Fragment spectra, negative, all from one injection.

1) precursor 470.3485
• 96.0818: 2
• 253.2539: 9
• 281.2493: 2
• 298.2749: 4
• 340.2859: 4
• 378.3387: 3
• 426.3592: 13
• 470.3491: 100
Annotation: Best ion formula, uncertain: C26H48NO6-. Estimated probability 0.68.

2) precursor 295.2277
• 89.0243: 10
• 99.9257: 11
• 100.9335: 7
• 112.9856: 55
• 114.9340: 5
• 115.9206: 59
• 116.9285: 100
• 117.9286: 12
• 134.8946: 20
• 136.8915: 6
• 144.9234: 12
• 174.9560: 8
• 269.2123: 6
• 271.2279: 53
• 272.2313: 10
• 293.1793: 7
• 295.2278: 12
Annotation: Unassigned.

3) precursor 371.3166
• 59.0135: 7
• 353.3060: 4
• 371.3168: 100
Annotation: The ion is C22H43O4-. Estimated probability 1.00.
